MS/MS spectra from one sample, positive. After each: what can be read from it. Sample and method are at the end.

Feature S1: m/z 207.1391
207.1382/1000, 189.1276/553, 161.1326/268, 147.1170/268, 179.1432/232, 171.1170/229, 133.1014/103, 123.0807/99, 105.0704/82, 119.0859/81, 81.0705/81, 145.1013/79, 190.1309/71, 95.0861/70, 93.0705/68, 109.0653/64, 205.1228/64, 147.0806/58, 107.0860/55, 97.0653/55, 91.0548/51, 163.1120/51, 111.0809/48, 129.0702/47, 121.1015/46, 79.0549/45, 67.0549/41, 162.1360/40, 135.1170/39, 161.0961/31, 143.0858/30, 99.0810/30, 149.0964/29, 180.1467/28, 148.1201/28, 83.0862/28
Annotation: Composition C13H19O2+; not identified further. Retention time: 9.3 min.
Peak assignments: 207.1382 = C13H19O2+ (precursor) | 189.1276 = C13H17O+ loss of H2O | 179.1432 = C12H19O+ loss of CO | 171.1170 = C13H15+ loss of 2 H2O | 163.1120 = C11H15O+ loss of C2H4O | 161.1326 = C12H17+ loss of CH2O2 | 161.0961 = C11H13O+ loss of C2H6O | 149.0964 = C10H13O+ loss of C3H6O | 147.1170 = C11H15+ loss of C2H4O2 | 147.0806 = C10H11O+ loss of C3H8O | 145.1013 = C11H13+ loss of C2H6O2 | 143.0858 = C11H11+ loss of C2H8O2 | 135.1170 = C10H15+ loss of C3H4O2 | 133.1014 = C10H13+ loss of C3H6O2 | 129.0702 = C10H9+ loss of C3H10O2 | 123.0807 = C8H11O+ loss of C5H8O | 121.1015 = C9H13+ loss of C4H6O2 | 119.0859 = C9H11+ loss of C4H8O2 | 111.0809 = C7H11O+ loss of C6H8O | 109.0653 = C7H9O+ loss of C6H10O | 107.0860 = C8H11+ | 105.0704 = C8H9+ | 99.0810 = C6H11O+ | 97.0653 = C6H9O+ | 95.0861 = C7H11+ | 93.0705 = C7H9+ | 91.0548 = C7H7+ | 83.0862 = C6H11+ | 81.0705 = C6H9+ | 79.0549 = C6H7+ | 67.0549 = C5H7+

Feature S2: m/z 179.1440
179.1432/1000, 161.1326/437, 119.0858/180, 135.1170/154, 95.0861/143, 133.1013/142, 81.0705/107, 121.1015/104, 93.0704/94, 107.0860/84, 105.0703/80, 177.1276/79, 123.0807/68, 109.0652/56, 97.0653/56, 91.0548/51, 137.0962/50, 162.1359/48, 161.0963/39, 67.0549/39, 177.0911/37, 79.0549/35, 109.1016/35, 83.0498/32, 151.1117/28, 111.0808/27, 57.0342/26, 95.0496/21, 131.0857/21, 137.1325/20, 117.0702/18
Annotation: Composition C12H19O+; not identified further. Retention time: 9.4 min.
Peak assignments: 179.1432 = C12H19O+ (precursor) | 161.1326 = C12H17+ loss of H2O | 151.1117 = C10H15O+ loss of C2H4 | 137.1325 = C10H17+ loss of C2H2O | 137.0962 = C9H13O+ loss of C3H6 | 135.1170 = C10H15+ loss of C2H4O | 133.1013 = C10H13+ loss of C2H6O | 131.0857 = C10H11+ loss of C2H8O | 123.0807 = C8H11O+ loss of C4H8 | 121.1015 = C9H13+ loss of C3H6O | 119.0858 = C9H11+ loss of C3H8O | 117.0702 = C9H9+ loss of C3H10O | 111.0808 = C7H11O+ loss of C5H8 | 109.1016 = C8H13+ loss of C4H6O | 109.0652 = C7H9O+ loss of C5H10 | 107.0860 = C8H11+ loss of C4H8O | 105.0703 = C8H9+ loss of C4H10O | 97.0653 = C6H9O+ loss of C6H10 | 95.0861 = C7H11+ loss of C5H8O | 95.0496 = C6H7O+ loss of C6H12 | 93.0704 = C7H9+ loss of C5H10O | 91.0548 = C7H7+ loss of C5H12O | 83.0498 = C5H7O+ loss of C7H12 | 81.0705 = C6H9+ loss of C6H10O | 79.0549 = C6H7+ | 67.0549 = C5H7+ | 57.0342 = C3H5O+

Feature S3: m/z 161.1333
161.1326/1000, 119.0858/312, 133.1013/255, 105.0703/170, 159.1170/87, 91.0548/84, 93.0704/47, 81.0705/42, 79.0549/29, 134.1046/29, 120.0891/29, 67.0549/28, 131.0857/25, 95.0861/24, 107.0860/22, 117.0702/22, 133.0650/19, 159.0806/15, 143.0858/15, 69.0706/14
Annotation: Composition C12H17+; not identified further. Retention time: 9.4 min.
Peak assignments: 161.1326 = C12H17+ (precursor) | 133.1013 = C10H13+ loss of C2H4 | 131.0857 = C10H11+ loss of C2H6 | 119.0858 = C9H11+ loss of C3H6 | 117.0702 = C9H9+ loss of C3H8 | 107.0860 = C8H11+ loss of C4H6 | 105.0703 = C8H9+ loss of C4H8 | 95.0861 = C7H11+ loss of C5H6 | 93.0704 = C7H9+ loss of C5H8 | 91.0548 = C7H7+ loss of C5H10 | 81.0705 = C6H9+ loss of C6H8 | 79.0549 = C6H7+ loss of C6H10 | 69.0706 = C5H9+ loss of C7H8 | 67.0549 = C5H7+ loss of C7H10

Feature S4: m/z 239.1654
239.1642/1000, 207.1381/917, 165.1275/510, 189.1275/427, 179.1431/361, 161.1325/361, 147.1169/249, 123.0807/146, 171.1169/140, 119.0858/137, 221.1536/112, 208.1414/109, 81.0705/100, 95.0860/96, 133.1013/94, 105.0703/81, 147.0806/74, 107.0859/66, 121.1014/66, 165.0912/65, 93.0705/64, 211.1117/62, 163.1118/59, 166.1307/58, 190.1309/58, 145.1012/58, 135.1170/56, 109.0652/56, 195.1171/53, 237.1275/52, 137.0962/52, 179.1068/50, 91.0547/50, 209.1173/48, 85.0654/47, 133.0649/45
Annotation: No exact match. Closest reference: Methyl jasmonate, CCC=CCC1C(=O)CCC1CC(=O)OC ([M+H]+ 225.1485), shifted by +14.0157 (+CH2). So [M+H]+ of C14H22O3. Most simply one more CH2 (methylated form or homolog), position undetermined. The link is tentative. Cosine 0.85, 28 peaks. Retention time: 9.4 min.
Peak assignments: 239.1642 = C14H23O3+ (precursor) | 221.1536 = C14H21O2+ loss of H2O | 207.1381 = C13H19O2+ loss of CH4O | 189.1275 = C13H17O+ loss of CH6O2 | 179.1431 = C12H19O+ loss of C2H4O2 | 179.1068 = C11H15O2+ loss of C3H8O | 165.1275 = C11H17O+ loss of C3H6O2 | 165.0912 = C10H13O2+ loss of C4H10O | 163.1118 = C11H15O+ loss of C3H8O2 | 161.1325 = C12H17+ loss of C2H6O3 | 147.1169 = C11H15+ loss of C3H8O3 | 145.1012 = C11H13+ loss of C3H10O3 | 137.0962 = C9H13O+ | 135.1170 = C10H15+ | 133.1013 = C10H13+ | 123.0807 = C8H11O+ | 121.1014 = C9H13+ | 119.0858 = C9H11+ | 109.0652 = C7H9O+ | 107.0859 = C8H11+ | 105.0703 = C8H9+ | 95.0860 = C7H11+ | 93.0705 = C7H9+ | 91.0547 = C7H7+ | 85.0654 = C5H9O+ | 81.0705 = C6H9+

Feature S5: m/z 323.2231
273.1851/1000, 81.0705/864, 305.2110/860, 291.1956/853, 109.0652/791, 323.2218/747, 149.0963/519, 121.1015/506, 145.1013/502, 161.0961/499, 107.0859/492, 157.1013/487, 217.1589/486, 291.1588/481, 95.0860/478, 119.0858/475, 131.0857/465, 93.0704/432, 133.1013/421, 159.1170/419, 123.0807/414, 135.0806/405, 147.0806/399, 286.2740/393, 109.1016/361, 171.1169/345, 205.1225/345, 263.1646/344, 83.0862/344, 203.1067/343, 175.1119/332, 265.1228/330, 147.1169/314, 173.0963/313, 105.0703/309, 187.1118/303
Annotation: Composition C19H31O4+; not identified further. Retention time: 9.4 min.
Peak assignments: 323.2218 = C19H31O4+ (precursor) | 305.2110 = C19H29O3+ loss of H2O | 291.1956 = C18H27O3+ loss of CH4O | 273.1851 = C18H25O2+ loss of CH6O2 | 263.1646 = C16H23O3+ loss of C3H8O | 217.1589 = C15H21O+ | 205.1225 = C13H17O2+ | 175.1119 = C12H15O+ | 173.0963 = C12H13O+ | 171.1169 = C13H15+ | 161.0961 = C11H13O+ | 159.1170 = C12H15+ | 157.1013 = C12H13+ | 149.0963 = C10H13O+ | 147.1169 = C11H15+ | 147.0806 = C10H11O+ | 145.1013 = C11H13+ | 135.0806 = C9H11O+ | 133.1013 = C10H13+ | 131.0857 = C10H11+ | 123.0807 = C8H11O+ | 121.1015 = C9H13+ | 119.0858 = C9H11+ | 109.1016 = C8H13+ | 109.0652 = C7H9O+ | 107.0859 = C8H11+ | 105.0703 = C8H9+ | 95.0860 = C7H11+ | 93.0704 = C7H9+ | 83.0862 = C6H11+ | 81.0705 = C6H9+

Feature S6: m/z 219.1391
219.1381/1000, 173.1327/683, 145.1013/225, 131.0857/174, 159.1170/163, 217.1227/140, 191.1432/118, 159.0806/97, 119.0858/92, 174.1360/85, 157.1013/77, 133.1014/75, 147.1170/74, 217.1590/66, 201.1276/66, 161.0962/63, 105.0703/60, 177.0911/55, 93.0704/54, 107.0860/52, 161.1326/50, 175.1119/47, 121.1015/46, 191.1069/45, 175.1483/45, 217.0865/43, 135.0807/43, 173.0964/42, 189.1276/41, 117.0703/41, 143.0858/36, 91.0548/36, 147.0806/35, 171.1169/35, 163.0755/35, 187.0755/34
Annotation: Composition C14H19O2+; not identified further. Retention time: 9.4 min.
Peak assignments: 219.1381 = C14H19O2+ (precursor) | 201.1276 = C14H17O+ loss of H2O | 191.1432 = C13H19O+ loss of CO | 191.1069 = C12H15O2+ loss of C2H4 | 189.1276 = C13H17O+ loss of CH2O | 177.0911 = C11H13O2+ loss of C3H6 | 175.1483 = C13H19+ loss of CO2 | 175.1119 = C12H15O+ loss of C2H4O | 173.1327 = C13H17+ loss of CH2O2 | 173.0964 = C12H13O+ loss of C2H6O | 171.1169 = C13H15+ loss of CH4O2 | 163.0755 = C10H11O2+ loss of C4H8 | 161.1326 = C12H17+ loss of C2H2O2 | 161.0962 = C11H13O+ loss of C3H6O | 159.1170 = C12H15+ loss of C2H4O2 | 159.0806 = C11H11O+ loss of C3H8O | 157.1013 = C12H13+ loss of C2H6O2 | 147.1170 = C11H15+ loss of C3H4O2 | 147.0806 = C10H11O+ loss of C4H8O | 145.1013 = C11H13+ loss of C3H6O2 | 143.0858 = C11H11+ loss of C3H8O2 | 135.0807 = C9H11O+ loss of C5H8O | 133.1014 = C10H13+ loss of C4H6O2 | 131.0857 = C10H11+ loss of C4H8O2 | 121.1015 = C9H13+ loss of C5H6O2 | 119.0858 = C9H11+ | 117.0703 = C9H9+ | 107.0860 = C8H11+ | 105.0703 = C8H9+ | 93.0704 = C7H9+ | 91.0548 = C7H7+

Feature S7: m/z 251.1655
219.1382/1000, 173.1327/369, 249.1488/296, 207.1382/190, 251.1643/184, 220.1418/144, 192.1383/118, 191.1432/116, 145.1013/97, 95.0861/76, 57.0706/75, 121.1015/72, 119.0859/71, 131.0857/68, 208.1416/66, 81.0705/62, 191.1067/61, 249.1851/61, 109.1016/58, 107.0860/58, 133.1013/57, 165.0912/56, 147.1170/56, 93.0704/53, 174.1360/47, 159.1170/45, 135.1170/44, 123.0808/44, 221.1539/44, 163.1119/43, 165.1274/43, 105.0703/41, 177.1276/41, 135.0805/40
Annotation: Composition C15H23O3+; not identified further. Retention time: 9.4 min.
Peak assignments: 251.1643 = C15H23O3+ (precursor) | 221.1539 = C14H21O2+ loss of CH2O | 219.1382 = C14H19O2+ loss of CH4O | 207.1382 = C13H19O2+ loss of C2H4O | 191.1432 = C13H19O+ loss of C2H4O2 | 191.1067 = C12H15O2+ loss of C3H8O | 177.1276 = C12H17O+ loss of C3H6O2 | 173.1327 = C13H17+ loss of C2H6O3 | 165.1274 = C11H17O+ loss of C4H6O2 | 165.0912 = C10H13O2+ loss of C5H10O | 163.1119 = C11H15O+ loss of C4H8O2 | 159.1170 = C12H15+ loss of C3H8O3 | 147.1170 = C11H15+ | 145.1013 = C11H13+ | 135.1170 = C10H15+ | 135.0805 = C9H11O+ | 133.1013 = C10H13+ | 131.0857 = C10H11+ | 123.0808 = C8H11O+ | 121.1015 = C9H13+ | 119.0859 = C9H11+ | 109.1016 = C8H13+ | 107.0860 = C8H11+ | 105.0703 = C8H9+ | 95.0861 = C7H11+ | 93.0704 = C7H9+ | 81.0705 = C6H9+ | 57.0706 = C4H9+

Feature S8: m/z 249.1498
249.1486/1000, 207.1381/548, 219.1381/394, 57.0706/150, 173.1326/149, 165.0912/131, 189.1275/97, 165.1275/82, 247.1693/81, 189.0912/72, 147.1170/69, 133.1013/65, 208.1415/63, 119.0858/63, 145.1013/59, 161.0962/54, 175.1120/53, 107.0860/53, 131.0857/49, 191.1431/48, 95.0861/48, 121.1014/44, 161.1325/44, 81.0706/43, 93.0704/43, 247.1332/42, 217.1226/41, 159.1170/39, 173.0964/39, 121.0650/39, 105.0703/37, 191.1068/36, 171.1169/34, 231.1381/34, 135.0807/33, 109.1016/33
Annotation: Composition C15H21O3+; not identified further. Retention time: 9.4 min.
Peak assignments: 249.1486 = C15H21O3+ (precursor) | 231.1381 = C15H19O2+ loss of H2O | 219.1381 = C14H19O2+ loss of CH2O | 217.1226 = C14H17O2+ loss of CH4O | 207.1381 = C13H19O2+ loss of C2H2O | 191.1431 = C13H19O+ loss of C2H2O2 | 191.1068 = C12H15O2+ loss of C3H6O | 189.1275 = C13H17O+ loss of C2H4O2 | 189.0912 = C12H13O2+ loss of C3H8O | 175.1120 = C12H15O+ loss of C3H6O2 | 173.1326 = C13H17+ loss of C2H4O3 | 173.0964 = C12H13O+ loss of C3H8O2 | 171.1169 = C13H15+ loss of C2H6O3 | 165.1275 = C11H17O+ loss of C4H4O2 | 165.0912 = C10H13O2+ loss of C5H8O | 161.1325 = C12H17+ loss of C3H4O3 | 161.0962 = C11H13O+ loss of C4H8O2 | 159.1170 = C12H15+ loss of C3H6O3 | 147.1170 = C11H15+ | 145.1013 = C11H13+ | 135.0807 = C9H11O+ | 133.1013 = C10H13+ | 131.0857 = C10H11+ | 121.1014 = C9H13+ | 121.0650 = C8H9O+ | 119.0858 = C9H11+ | 109.1016 = C8H13+ | 107.0860 = C8H11+ | 105.0703 = C8H9+ | 95.0861 = C7H11+ | 93.0704 = C7H9+ | 81.0706 = C6H9+ | 57.0706 = C4H9+

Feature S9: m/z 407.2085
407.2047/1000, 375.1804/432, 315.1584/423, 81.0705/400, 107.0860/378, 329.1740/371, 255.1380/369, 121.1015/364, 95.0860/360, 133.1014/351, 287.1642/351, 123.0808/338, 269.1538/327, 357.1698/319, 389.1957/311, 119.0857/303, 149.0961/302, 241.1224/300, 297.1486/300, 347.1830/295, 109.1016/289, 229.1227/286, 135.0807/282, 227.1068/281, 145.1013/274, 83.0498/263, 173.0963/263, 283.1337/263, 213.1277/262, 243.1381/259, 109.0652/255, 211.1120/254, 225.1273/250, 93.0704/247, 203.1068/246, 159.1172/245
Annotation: C22H31O7+; most likely C22H30O7 as [M+H]+. No structure assigned. Retention time: 9.4 min.
Peak assignments: 407.2047 = C22H31O7+ (precursor) | 389.1957 = C22H29O6+ loss of H2O | 375.1804 = C21H27O6+ loss of CH4O | 357.1698 = C21H25O5+ loss of CH6O2 | 329.1740 = C20H25O4+ loss of C2H6O3 | 315.1584 = C19H23O4+ loss of C3H8O3 | 297.1486 = C19H21O3+ | 287.1642 = C18H23O3+ | 269.1538 = C18H21O2+ | 255.1380 = C17H19O2+ | 243.1381 = C16H19O2+ | 241.1224 = C16H17O2+ | 229.1227 = C15H17O2+ | 227.1068 = C15H15O2+ | 225.1273 = C16H17O+ | 213.1277 = C15H17O+ | 211.1120 = C15H15O+ | 203.1068 = C13H15O2+ | 173.0963 = C12H13O+ | 159.1172 = C12H15+ | 149.0961 = C10H13O+ | 145.1013 = C11H13+ | 135.0807 = C9H11O+ | 133.1014 = C10H13+ | 123.0808 = C8H11O+ | 121.1015 = C9H13+ | 119.0857 = C9H11+ | 109.1016 = C8H13+ | 109.0652 = C7H9O+ | 107.0860 = C8H11+ | 95.0860 = C7H11+ | 93.0704 = C7H9+ | 83.0498 = C5H7O+ | 81.0705 = C6H9+

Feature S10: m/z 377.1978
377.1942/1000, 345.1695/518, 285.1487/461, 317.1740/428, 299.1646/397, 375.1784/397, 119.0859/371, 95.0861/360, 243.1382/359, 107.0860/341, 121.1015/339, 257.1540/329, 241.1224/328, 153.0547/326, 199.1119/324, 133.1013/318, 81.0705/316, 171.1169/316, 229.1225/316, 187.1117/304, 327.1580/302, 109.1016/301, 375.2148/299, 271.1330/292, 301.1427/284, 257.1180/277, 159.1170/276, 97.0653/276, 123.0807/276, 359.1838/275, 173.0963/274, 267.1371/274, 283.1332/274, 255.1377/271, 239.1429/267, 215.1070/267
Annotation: Unknown. Retention time: 9.4 min.

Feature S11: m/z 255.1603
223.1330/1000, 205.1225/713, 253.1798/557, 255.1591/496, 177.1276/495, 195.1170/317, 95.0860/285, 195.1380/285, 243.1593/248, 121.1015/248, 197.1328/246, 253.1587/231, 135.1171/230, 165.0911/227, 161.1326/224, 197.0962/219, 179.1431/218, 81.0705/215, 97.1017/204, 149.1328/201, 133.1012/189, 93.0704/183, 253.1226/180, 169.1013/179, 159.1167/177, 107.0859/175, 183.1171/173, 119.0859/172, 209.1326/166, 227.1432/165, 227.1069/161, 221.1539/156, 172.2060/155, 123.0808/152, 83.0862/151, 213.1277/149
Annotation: Composition C14H23O4+; not identified further. Possibly formed in the source. Retention time: 9.4 min.
Peak assignments: 255.1591 = C14H23O4+ (precursor) | 223.1330 = C13H19O3+ loss of CH4O | 205.1225 = C13H17O2+ loss of CH6O2 | 195.1380 = C12H19O2+ loss of C2H4O2 | 183.1171 = C14H15+ loss of H8O4 | 179.1431 = C12H19O+ loss of C2H4O3 | 177.1276 = C12H17O+ loss of C2H6O3 | 169.1013 = C13H13+ loss of CH10O4 | 165.0911 = C10H13O2+ loss of C4H10O2 | 161.1326 = C12H17+ loss of C2H6O4 | 159.1167 = C12H15+ loss of C2H8O4 | 149.1328 = C11H17+ | 135.1171 = C10H15+ | 133.1012 = C10H13+ | 123.0808 = C8H11O+ | 121.1015 = C9H13+ | 119.0859 = C9H11+ | 107.0859 = C8H11+ | 97.1017 = C7H13+ | 95.0860 = C7H11+ | 93.0704 = C7H9+ | 83.0862 = C6H11+ | 81.0705 = C6H9+

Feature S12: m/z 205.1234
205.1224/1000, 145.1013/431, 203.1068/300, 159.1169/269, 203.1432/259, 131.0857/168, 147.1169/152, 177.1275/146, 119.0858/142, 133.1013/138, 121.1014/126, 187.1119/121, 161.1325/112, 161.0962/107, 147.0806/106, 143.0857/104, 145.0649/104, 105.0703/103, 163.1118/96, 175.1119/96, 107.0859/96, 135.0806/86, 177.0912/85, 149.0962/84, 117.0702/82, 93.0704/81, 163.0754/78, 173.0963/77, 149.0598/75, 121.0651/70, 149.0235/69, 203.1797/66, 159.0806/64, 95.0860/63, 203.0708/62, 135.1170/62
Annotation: Composition C13H17O2+; not identified further. Possibly formed in the source. Retention time: 9.4 min.
Peak assignments: 205.1224 = C13H17O2+ (precursor) | 187.1119 = C13H15O+ loss of H2O | 177.1275 = C12H17O+ loss of CO | 177.0912 = C11H13O2+ loss of C2H4 | 175.1119 = C12H15O+ loss of CH2O | 173.0963 = C12H13O+ loss of CH4O | 163.1118 = C11H15O+ loss of C2H2O | 163.0754 = C10H11O2+ loss of C3H6 | 161.1325 = C12H17+ loss of CO2 | 161.0962 = C11H13O+ loss of C2H4O | 159.1169 = C12H15+ loss of CH2O2 | 159.0806 = C11H11O+ loss of C2H6O | 149.0962 = C10H13O+ loss of C3H4O | 149.0598 = C9H9O2+ loss of C4H8 | 147.1169 = C11H15+ loss of C2H2O2 | 147.0806 = C10H11O+ loss of C3H6O | 145.1013 = C11H13+ loss of C2H4O2 | 145.0649 = C10H9O+ loss of C3H8O | 143.0857 = C11H11+ loss of C2H6O2 | 135.1170 = C10H15+ loss of C3H2O2 | 135.0806 = C9H11O+ loss of C4H6O | 133.1013 = C10H13+ loss of C3H4O2 | 131.0857 = C10H11+ loss of C3H6O2 | 121.1014 = C9H13+ loss of C4H4O2 | 121.0651 = C8H9O+ loss of C5H8O | 119.0858 = C9H11+ loss of C4H6O2 | 117.0702 = C9H9+ loss of C4H8O2 | 107.0859 = C8H11+ loss of C5H6O2 | 105.0703 = C8H9+ | 95.0860 = C7H11+ | 93.0704 = C7H9+

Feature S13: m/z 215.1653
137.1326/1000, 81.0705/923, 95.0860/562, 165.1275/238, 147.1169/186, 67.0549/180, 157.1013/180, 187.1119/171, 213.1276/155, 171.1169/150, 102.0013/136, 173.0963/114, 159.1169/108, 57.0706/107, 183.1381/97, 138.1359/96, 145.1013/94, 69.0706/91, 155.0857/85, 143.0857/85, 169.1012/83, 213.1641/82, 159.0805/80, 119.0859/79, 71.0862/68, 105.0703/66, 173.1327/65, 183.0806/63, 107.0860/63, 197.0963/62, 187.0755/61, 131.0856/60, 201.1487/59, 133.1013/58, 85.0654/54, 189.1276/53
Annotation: C12H23O3+; most likely C12H22O3 as [M+H]+. No structure assigned. Retention time: 9.4 min.
Peak assignments: 201.1487 = C11H21O3+ loss of CH2 | 183.1381 = C11H19O2+ loss of CH4O | 165.1275 = C11H17O+ loss of CH6O2 | 147.1169 = C11H15+ loss of CH8O3 | 145.1013 = C11H13+ loss of CH10O3 | 137.1326 = C10H17+ loss of C2H6O3 | 133.1013 = C10H13+ loss of C2H10O3 | 131.0856 = C10H11+ loss of C2H12O3 | 119.0859 = C9H11+ loss of C3H12O3 | 107.0860 = C8H11+ | 105.0703 = C8H9+ | 95.0860 = C7H11+ | 85.0654 = C5H9O+ | 81.0705 = C6H9+ | 71.0862 = C5H11+ | 69.0706 = C5H9+ | 67.0549 = C5H7+ | 57.0706 = C4H9+

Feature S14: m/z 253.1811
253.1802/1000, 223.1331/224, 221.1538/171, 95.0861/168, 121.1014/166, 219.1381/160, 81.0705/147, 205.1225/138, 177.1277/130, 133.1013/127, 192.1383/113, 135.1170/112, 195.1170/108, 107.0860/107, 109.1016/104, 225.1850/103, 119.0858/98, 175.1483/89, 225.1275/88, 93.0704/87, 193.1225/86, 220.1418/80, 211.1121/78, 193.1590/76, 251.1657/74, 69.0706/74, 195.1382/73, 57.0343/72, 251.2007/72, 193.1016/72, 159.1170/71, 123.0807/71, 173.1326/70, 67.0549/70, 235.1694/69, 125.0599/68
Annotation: Composition C15H25O3+; not identified further. Retention time: 9.4 min.
Peak assignments: 253.1802 = C15H25O3+ (precursor) | 235.1694 = C15H23O2+ loss of H2O | 225.1850 = C14H25O2+ loss of CO | 223.1331 = C13H19O3+ loss of C2H6 | 221.1538 = C14H21O2+ loss of CH4O | 219.1381 = C14H19O2+ loss of CH6O | 205.1225 = C13H17O2+ loss of C2H8O | 195.1382 = C12H19O2+ loss of C3H6O | 193.1590 = C13H21O+ loss of C2H4O2 | 193.1225 = C12H17O2+ loss of C3H8O | 177.1277 = C12H17O+ loss of C3H8O2 | 175.1483 = C13H19+ loss of C2H6O3 | 173.1326 = C13H17+ loss of C2H8O3 | 159.1170 = C12H15+ loss of C3H10O3 | 135.1170 = C10H15+ | 133.1013 = C10H13+ | 125.0599 = C7H9O2+ | 123.0807 = C8H11O+ | 121.1014 = C9H13+ | 119.0858 = C9H11+ | 109.1016 = C8H13+ | 107.0860 = C8H11+ | 95.0861 = C7H11+ | 93.0704 = C7H9+ | 81.0705 = C6H9+ | 69.0706 = C5H9+ | 67.0549 = C5H7+ | 57.0343 = C3H5O+

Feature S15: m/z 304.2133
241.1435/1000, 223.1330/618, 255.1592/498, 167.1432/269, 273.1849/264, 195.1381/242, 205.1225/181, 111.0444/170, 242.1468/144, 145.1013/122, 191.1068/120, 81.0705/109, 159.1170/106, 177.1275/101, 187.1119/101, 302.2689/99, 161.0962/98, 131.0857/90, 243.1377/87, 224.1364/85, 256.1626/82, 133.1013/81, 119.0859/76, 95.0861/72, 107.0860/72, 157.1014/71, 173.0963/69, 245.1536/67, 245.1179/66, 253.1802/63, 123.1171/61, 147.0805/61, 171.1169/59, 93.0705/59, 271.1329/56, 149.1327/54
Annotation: C15H30NO5+; most likely C15H26O5 as [M+NH4]+. No structure assigned. Retention time: 9.4 min.
Peak assignments: 255.1592 = C14H23O4+ loss of CH7NO | 241.1435 = C13H21O4+ loss of C2H9NO | 223.1330 = C13H19O3+ loss of C2H11NO2 | 205.1225 = C13H17O2+ loss of C2H13NO3 | 195.1381 = C12H19O2+ | 191.1068 = C12H15O2+ | 187.1119 = C13H15O+ | 177.1275 = C12H17O+ | 173.0963 = C12H13O+ | 171.1169 = C13H15+ | 167.1432 = C11H19O+ | 161.0962 = C11H13O+ | 159.1170 = C12H15+ | 157.1014 = C12H13+ | 149.1327 = C11H17+ | 147.0805 = C10H11O+ | 145.1013 = C11H13+ | 133.1013 = C10H13+ | 131.0857 = C10H11+ | 123.1171 = C9H15+ | 119.0859 = C9H11+ | 111.0444 = C6H7O2+ | 107.0860 = C8H11+ | 95.0861 = C7H11+ | 93.0705 = C7H9+ | 81.0705 = C6H9+

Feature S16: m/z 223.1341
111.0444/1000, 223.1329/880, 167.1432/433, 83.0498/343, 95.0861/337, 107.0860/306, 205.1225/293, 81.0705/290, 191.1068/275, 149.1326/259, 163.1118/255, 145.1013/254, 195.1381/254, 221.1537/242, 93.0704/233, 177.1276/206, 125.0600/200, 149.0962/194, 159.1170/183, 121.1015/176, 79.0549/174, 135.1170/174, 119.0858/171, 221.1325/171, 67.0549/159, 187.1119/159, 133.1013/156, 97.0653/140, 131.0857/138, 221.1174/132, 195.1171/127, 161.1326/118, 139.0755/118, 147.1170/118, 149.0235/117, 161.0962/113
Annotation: Composition C13H19O3+; not identified further. Possibly formed in the source. Retention time: 9.4 min.
Peak assignments: 223.1329 = C13H19O3+ (precursor) | 205.1225 = C13H17O2+ loss of H2O | 195.1381 = C12H19O2+ loss of CO | 191.1068 = C12H15O2+ loss of CH4O | 187.1119 = C13H15O+ loss of 2 H2O | 177.1276 = C12H17O+ loss of CH2O2 | 167.1432 = C11H19O+ loss of C2O2 | 163.1118 = C11H15O+ loss of C2H4O2 | 161.1326 = C12H17+ loss of CH2O3 | 161.0962 = C11H13O+ loss of C2H6O2 | 159.1170 = C12H15+ loss of CH2O2 + H2O | 149.1326 = C11H17+ loss of C2H2O3 | 149.0962 = C10H13O+ loss of C3H6O2 | 147.1170 = C11H15+ loss of C2H4O3 | 145.1013 = C11H13+ loss of C2H6O3 | 139.0755 = C8H11O2+ loss of C5H8O | 135.1170 = C10H15+ loss of C3H4O3 | 133.1013 = C10H13+ loss of C3H6O3 | 131.0857 = C10H11+ loss of C3H8O3 | 125.0600 = C7H9O2+ loss of C6H10O | 121.1015 = C9H13+ | 119.0858 = C9H11+ | 111.0444 = C6H7O2+ | 107.0860 = C8H11+ | 97.0653 = C6H9O+ | 95.0861 = C7H11+ | 93.0704 = C7H9+ | 83.0498 = C5H7O+ | 81.0705 = C6H9+ | 79.0549 = C6H7+ | 67.0549 = C5H7+

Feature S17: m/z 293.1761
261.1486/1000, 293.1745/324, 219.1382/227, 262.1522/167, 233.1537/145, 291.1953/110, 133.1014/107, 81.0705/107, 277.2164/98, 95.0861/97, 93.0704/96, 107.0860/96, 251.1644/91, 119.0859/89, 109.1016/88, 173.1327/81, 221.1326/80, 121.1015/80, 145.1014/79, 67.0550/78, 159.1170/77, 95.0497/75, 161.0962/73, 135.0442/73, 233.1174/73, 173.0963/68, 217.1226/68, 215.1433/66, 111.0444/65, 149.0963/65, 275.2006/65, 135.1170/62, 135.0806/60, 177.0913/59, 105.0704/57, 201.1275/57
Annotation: Composition C17H25O4+; not identified further. Retention time: 9.4 min.
Peak assignments: 293.1745 = C17H25O4+ (precursor) | 261.1486 = C16H21O3+ loss of CH4O | 251.1644 = C15H23O3+ loss of C2H2O | 233.1537 = C15H21O2+ loss of C2H4O2 | 233.1174 = C14H17O3+ loss of C3H8O | 221.1326 = C17H17+ loss of H8O4 | 219.1382 = C14H19O2+ loss of C3H6O2 | 217.1226 = C14H17O2+ loss of C3H8O2 | 215.1433 = C15H19O+ loss of C2H6O3 | 201.1275 = C14H17O+ loss of C3H8O3 | 177.0913 = C11H13O2+ | 173.1327 = C13H17+ | 173.0963 = C12H13O+ | 161.0962 = C11H13O+ | 159.1170 = C12H15+ | 149.0963 = C10H13O+ | 145.1014 = C11H13+ | 135.1170 = C10H15+ | 135.0806 = C9H11O+ | 135.0442 = C8H7O2+ | 133.1014 = C10H13+ | 121.1015 = C9H13+ | 119.0859 = C9H11+ | 111.0444 = C6H7O2+ | 109.1016 = C8H13+ | 107.0860 = C8H11+ | 105.0704 = C8H9+ | 95.0861 = C7H11+ | 95.0497 = C6H7O+ | 93.0704 = C7H9+ | 81.0705 = C6H9+ | 67.0550 = C5H7+

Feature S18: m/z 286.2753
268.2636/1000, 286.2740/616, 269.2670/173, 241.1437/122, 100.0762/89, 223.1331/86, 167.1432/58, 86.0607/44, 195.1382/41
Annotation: Composition C17H36NO2+; not identified further. Retention time: 9.4 min.
Peak assignments: 286.2740 = C17H36NO2+ (precursor) | 268.2636 = C17H34NO+ loss of H2O | 100.0762 = C5H10NO+ | 86.0607 = C4H8NO+

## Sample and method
Listed for the study as a whole: Synechococcus, environmental samples
Instrument: Q Exactive HF-X
Preparation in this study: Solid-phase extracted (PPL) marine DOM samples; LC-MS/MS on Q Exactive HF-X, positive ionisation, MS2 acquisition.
Method: positive mode, MS2, Q Exactive HF-X
Title: DOM Interlab-LCMS 2021 - lab 18
